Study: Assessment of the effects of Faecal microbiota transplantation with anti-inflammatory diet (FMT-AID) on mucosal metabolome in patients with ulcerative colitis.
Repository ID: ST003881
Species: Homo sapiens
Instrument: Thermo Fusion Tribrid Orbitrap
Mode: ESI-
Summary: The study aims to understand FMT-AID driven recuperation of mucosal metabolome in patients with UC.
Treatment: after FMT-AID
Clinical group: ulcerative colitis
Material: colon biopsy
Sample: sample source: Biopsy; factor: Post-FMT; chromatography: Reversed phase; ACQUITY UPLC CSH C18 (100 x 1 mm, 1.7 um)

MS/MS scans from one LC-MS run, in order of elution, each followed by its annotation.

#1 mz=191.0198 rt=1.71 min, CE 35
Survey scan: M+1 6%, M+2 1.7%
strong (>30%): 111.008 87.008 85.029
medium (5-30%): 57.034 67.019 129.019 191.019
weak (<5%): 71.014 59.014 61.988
Citric acid, C6H8O7, [M-H]-, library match (level 2). SMILES O=C(O)CC(O)(CC(=O)O)C(=O)O

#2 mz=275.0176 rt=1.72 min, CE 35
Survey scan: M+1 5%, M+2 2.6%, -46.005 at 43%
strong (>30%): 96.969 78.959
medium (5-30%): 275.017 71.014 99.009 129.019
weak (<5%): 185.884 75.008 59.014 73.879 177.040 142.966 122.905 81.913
6-phosphogluconic acid, C6H13O10P, [M-H]-, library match (level 2). SMILES O=C(O)C(O)C(O)C(O)C(O)COP(=O)(O)O

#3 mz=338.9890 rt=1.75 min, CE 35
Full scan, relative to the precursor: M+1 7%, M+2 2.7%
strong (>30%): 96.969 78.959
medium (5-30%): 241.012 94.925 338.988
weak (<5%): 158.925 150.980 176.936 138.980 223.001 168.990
C6H13O12P2-; most likely C6H14O12P2 as [M-H]-. No structure assigned. Likely class: Organooxygen compounds. Confidence 0.99.
Possible structures for C6H14O12P2 [M-H]- (probability): Fosfructose, O=P(O)(O)OCC1OC(O)(COP(=O)(O)O)C(O)C1O, p=30% | 1,6-di-O-phosphono-fructose, O=C(COP(=O)(O)O)C(O)C(O)C(O)COP(=O)(O)O, p=14% | Fructose 2,6-bisphosphate, O=P(O)(O)OCC1OC(CO)(OP(=O)(O)O)C(O)C1O, p=13% | not listed, p=43%

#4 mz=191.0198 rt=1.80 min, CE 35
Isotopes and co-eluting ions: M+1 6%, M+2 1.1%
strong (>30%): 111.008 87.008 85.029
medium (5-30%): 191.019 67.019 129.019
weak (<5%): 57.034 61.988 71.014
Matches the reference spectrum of Citric acid. Formula C6H8O7, ion [M-H]-, structure O=C(O)CC(O)(CC(=O)O)C(=O)O. Class: Carboxylic acids and derivatives.

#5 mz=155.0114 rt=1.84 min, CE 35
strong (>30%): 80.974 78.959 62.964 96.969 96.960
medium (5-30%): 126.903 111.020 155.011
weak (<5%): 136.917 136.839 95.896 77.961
The ion is C3H8O5P-. Likely class: Organic phosphonic acids and derivatives. Confidence 1.00.

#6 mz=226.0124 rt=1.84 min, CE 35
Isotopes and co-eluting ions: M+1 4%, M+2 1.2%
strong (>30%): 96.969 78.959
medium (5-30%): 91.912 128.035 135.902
C5H9NO7P-; most likely C5H10NO7P as [M-H]-. No structure assigned. Likely class: Carboxylic acids and derivatives. Confidence 1.00.
Possible structures for C5H10NO7P [M-H]- (probability): gamma-Glutamyl phosphate, NC(CCC(=O)OP(=O)(O)O)C(=O)O, p=29% | not listed, p=71%

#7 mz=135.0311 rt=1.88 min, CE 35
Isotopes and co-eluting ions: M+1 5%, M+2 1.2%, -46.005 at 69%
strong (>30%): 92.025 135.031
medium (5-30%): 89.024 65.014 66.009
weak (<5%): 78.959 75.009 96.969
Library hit: Hypoxanthine; C5H4N4O; [M-H]-; O=c1nc[nH]c2nc[nH]c12.

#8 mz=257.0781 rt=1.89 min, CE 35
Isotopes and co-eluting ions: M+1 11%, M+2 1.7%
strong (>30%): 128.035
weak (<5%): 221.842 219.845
The ion is C10H13N2O6-. Confidence 1.00.

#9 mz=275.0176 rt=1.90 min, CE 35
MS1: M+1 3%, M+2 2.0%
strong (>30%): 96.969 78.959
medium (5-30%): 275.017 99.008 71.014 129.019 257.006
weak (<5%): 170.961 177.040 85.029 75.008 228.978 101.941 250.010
Putatively 6-phosphogluconic acid (C6H13O10P, [M-H]-): O=C(O)C(O)C(O)C(O)C(O)COP(=O)(O)O. Class: Organic oxygen compounds / Organooxygen compounds.

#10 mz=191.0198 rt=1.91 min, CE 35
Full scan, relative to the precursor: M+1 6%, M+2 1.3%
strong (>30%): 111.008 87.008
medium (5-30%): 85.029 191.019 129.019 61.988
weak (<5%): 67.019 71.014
Level 2: Citric acid | C6H8O7 | [M-H]- | O=C(O)CC(O)(CC(=O)O)C(=O)O

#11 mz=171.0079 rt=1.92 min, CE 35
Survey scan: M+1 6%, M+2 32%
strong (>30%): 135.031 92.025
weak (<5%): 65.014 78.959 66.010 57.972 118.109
The ion is C5H4ClN4O-. Confidence 1.00.
Possible structures for C5H4N4O [M+Cl]- (probability): Hypoxanthine, Oc1ncnc2nc[nH]c12, p=30% | not listed, p=70%

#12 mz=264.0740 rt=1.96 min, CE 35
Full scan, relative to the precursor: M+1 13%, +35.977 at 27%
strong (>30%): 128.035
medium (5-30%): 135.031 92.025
The ion is C10H10N5O4-. Likely class: Carboxylic acids and derivatives. Confidence 0.99.

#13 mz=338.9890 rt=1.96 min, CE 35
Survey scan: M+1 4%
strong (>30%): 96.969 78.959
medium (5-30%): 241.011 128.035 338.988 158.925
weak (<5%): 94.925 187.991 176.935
C6H13O12P2-; most likely C6H14O12P2 as [M-H]-. No structure assigned. Likely class: Organooxygen compounds. Confidence 0.98.
Possible structures for C6H14O12P2 [M-H]- (probability): Fosfructose, O=P(O)(O)OCC1OC(O)(COP(=O)(O)O)C(O)C1O, p=30% | 1,6-di-O-phosphono-fructose, O=C(COP(=O)(O)O)C(O)C(O)C(O)COP(=O)(O)O, p=14% | Fructose 2,6-bisphosphate, O=P(O)(O)OCC1OC(CO)(OP(=O)(O)O)C(O)C1O, p=13% | not listed, p=43%

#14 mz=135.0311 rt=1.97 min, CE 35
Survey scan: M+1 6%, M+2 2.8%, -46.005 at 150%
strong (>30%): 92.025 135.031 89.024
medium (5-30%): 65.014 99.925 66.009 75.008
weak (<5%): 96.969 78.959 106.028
The ion is C5H3N4O-. Confidence 0.99.

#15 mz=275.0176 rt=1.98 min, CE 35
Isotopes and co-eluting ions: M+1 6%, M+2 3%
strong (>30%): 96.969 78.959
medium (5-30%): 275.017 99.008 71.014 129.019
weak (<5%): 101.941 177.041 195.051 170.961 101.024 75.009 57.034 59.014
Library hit: 6-phosphogluconic acid; C6H13O10P; [M-H]-; O=C(O)C(O)C(O)C(O)C(O)COP(=O)(O)O.

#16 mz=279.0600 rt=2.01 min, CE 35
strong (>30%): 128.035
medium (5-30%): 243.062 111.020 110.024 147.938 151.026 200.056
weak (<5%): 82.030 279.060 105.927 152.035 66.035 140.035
The ion is C10H12N2NaO6-. Another ion of the same compound would help confirm this. Confidence 0.98.

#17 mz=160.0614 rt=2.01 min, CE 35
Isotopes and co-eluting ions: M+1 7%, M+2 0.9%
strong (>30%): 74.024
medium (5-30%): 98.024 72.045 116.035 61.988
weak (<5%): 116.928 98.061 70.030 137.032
C6H10NO4-; most likely C6H11NO4 as [M-H]-. No structure assigned. Likely class: Carboxylic acids and derivatives. Confidence 1.00.
Possible structures for C6H11NO4 [M-H]- (probability): N-acetyl-threonine, CC(=O)NC(C(=O)O)C(C)O, p=26% | 3-hydroxybutyroyl glycine, CC(O)CC(=O)NCC(=O)O, p=5% | not listed, p=69%

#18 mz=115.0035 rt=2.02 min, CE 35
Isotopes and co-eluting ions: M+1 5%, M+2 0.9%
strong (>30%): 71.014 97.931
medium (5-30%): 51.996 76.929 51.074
The ion is C4H3O4-. May be an in-source fragment. Confidence 0.92.

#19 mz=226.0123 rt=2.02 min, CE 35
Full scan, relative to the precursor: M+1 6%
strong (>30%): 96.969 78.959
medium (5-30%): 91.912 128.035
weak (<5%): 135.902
C5H9NO7P-; most likely C5H10NO7P as [M-H]-. No structure assigned. Confidence 1.00.
Possible structures for C5H10NO7P [M-H]- (probability): gamma-Glutamyl phosphate, NC(CCC(=O)OP(=O)(O)O)C(=O)O, p=29% | not listed, p=71%

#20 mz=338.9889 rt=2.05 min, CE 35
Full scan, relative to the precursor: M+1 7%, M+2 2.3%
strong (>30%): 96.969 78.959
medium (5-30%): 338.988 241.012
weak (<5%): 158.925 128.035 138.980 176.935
C6H13O12P2-; most likely C6H14O12P2 as [M-H]-. No structure assigned. Likely class: Organooxygen compounds. Confidence 0.99.
Possible structures for C6H14O12P2 [M-H]- (probability): Fosfructose, O=P(O)(O)OCC1OC(O)(COP(=O)(O)O)C(O)C1O, p=30% | 1,6-di-O-phosphono-fructose, O=C(COP(=O)(O)O)C(O)C(O)C(O)COP(=O)(O)O, p=14% | Fructose 2,6-bisphosphate, O=P(O)(O)OCC1OC(CO)(OP(=O)(O)O)C(O)C1O, p=13% | not listed, p=43%

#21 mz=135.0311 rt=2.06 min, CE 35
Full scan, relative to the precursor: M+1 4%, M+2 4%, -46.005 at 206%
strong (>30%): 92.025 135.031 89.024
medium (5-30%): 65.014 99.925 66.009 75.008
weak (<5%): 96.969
The ion is C5H3N4O-. Confidence 0.99.

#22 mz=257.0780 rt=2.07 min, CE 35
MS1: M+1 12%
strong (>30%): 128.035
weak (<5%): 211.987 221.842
The ion is C10H13N2O6-. Confidence 1.00.

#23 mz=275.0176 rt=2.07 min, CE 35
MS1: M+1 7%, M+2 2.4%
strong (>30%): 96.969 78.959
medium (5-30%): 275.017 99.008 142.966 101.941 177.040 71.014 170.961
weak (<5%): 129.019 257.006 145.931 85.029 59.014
Putatively 6-phosphogluconic acid (C6H13O10P, [M-H]-): O=C(O)C(O)C(O)C(O)C(O)COP(=O)(O)O

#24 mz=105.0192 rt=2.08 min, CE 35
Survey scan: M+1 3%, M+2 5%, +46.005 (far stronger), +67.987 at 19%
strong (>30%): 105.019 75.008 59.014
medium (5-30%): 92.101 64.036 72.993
The ion is C3H5O4-. Confidence 1.00.

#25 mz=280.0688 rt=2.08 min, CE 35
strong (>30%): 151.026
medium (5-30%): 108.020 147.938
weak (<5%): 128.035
C10H10N5O5-; most likely C10H11N5O5 as [M-H]-. No structure assigned. Likely class: Carboxylic acids and derivatives. Confidence 0.99.

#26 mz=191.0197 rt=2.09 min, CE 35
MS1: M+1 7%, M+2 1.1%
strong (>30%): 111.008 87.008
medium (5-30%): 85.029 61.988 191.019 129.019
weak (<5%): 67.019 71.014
[M-H]-, C6H8O7, O=C(O)CC(O)(CC(=O)O)C(=O)O, Citric acid [level 2]

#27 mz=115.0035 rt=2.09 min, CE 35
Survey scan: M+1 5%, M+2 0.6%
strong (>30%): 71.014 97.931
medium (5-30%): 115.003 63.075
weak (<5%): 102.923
The ion is C4H3O4-. May be an in-source fragment. Confidence 0.92.

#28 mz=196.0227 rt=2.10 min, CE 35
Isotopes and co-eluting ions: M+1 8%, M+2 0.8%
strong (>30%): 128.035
The ion is C6H7NNaO5-. Another ion of the same compound would help confirm this. Confidence 0.97.

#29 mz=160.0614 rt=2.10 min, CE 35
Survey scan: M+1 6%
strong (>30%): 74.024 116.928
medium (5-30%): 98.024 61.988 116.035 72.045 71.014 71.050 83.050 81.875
The ion is C6H10NO4-. Confidence 1.00.

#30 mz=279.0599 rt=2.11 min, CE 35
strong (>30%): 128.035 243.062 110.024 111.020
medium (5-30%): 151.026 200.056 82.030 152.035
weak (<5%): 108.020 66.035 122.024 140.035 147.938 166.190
The ion is C10H12N2NaO6-. Another ion of the same compound would help confirm this. Confidence 0.98.

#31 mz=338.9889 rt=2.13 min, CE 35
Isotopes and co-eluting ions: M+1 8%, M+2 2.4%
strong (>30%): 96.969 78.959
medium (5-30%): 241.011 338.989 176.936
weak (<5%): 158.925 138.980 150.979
C6H13O12P2-; most likely C6H14O12P2 as [M-H]-. No structure assigned. Likely class: Organooxygen compounds. Confidence 0.99.
Possible structures for C6H14O12P2 [M-H]- (probability): Fosfructose, O=P(O)(O)OCC1OC(O)(COP(=O)(O)O)C(O)C1O, p=30% | 1,6-di-O-phosphono-fructose, O=C(COP(=O)(O)O)C(O)C(O)C(O)COP(=O)(O)O, p=14% | Fructose 2,6-bisphosphate, O=P(O)(O)OCC1OC(CO)(OP(=O)(O)O)C(O)C1O, p=13% | not listed, p=43%

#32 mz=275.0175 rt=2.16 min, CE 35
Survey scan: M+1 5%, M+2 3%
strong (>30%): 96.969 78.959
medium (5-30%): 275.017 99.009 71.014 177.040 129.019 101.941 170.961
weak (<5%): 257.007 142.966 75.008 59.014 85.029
[M-H]-, C6H13O10P, O=C(O)C(O)C(O)C(O)C(O)COP(=O)(O)O, 6-phosphogluconic acid [level 2]. Belongs to Organooxygen compounds.

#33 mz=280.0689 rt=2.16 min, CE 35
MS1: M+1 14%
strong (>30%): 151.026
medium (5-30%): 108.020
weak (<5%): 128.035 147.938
C10H10N5O5-; most likely C10H11N5O5 as [M-H]-. No structure assigned. Likely class: Carboxylic acids and derivatives. Confidence 0.99.
